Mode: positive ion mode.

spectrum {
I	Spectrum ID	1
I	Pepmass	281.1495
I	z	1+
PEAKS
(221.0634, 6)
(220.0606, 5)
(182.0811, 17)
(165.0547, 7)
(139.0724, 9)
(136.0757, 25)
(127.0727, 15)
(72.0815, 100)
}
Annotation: C14H21N2O4+; most likely C14H20N2O4 as [M+H]+. No structure assigned. Class: Carboxylic acids and derivatives. Confidence 0.97. Eluted at 4.7 min.
Annotated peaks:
- 182.0811 = C9H12NO3+ (C5H9NO lost)
- 165.0547 = C9H9O3+
- 139.0724 = C3H11N2O4+
- 136.0757 = C8H10NO+
- 72.0815 = C4H10N+

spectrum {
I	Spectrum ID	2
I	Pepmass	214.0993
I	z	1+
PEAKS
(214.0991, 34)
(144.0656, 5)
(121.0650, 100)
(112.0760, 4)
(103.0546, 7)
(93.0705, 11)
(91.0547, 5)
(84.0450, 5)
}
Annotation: The ion is C11H17ClNO+. Confidence 0.94. Eluted at 4.9 min.
Annotated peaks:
- 214.0991 = precursor
- 121.0650 = C8H9O+ (C3H8ClN lost)
- 112.0760 = C6H10NO+
- 103.0546 = C8H7+
- 93.0705 = C7H9+
- 91.0547 = C7H7+
- 84.0450 = C4H6NO+

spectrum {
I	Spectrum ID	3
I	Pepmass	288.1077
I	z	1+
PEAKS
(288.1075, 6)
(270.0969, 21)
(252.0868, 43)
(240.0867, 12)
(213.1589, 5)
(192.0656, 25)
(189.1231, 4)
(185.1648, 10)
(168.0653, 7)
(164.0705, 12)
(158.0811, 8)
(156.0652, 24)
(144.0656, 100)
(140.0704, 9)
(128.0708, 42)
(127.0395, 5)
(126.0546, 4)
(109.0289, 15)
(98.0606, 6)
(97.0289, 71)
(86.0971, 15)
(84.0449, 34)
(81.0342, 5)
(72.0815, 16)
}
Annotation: The ion is C12H18NO7+. Confidence 1.00. Eluted at 4.6 min.
Annotated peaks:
- 288.1075 = precursor
- 270.0969 = C12H16NO6+ (H2O lost)
- 252.0868 = C12H14NO5+ (2 H2O lost)
- 240.0867 = C11H14NO5+ (CH4O2 lost)
- 192.0656 = C10H10NO3+ (C2H8O4 lost)
- 168.0653 = C8H10NO3+
- 164.0705 = C9H10NO2+
- 158.0811 = C7H12NO3+
- 156.0652 = C7H10NO3+
- 144.0656 = C6H10NO3+
- 140.0704 = C7H10NO2+
- 128.0708 = C6H10NO2+
- 127.0395 = C6H7O3+
- 126.0546 = C6H8NO2+
- 109.0289 = C6H5O2+
- 98.0606 = C5H8NO+
- 97.0289 = C5H5O2+
- 86.0971 = C5H12N+
- 84.0449 = C4H6NO+
- 81.0342 = C5H5O+
- 72.0815 = C4H10N+

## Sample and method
Study organism: Streptomyces
Mass spectrometer: Q Exactive
Study design: Streptomyces species, including clavulanic acid producers, were grown on solid media and extracted with methanol (M) or PBS. Extracts were compared by untargeted LC-MS/MS to link metabolites to biosynthetic gene clusters. Runs include overexpression and knockout strains versus wild type, several media, environmental samples, media controls and blanks.
Extract: methanol
Study: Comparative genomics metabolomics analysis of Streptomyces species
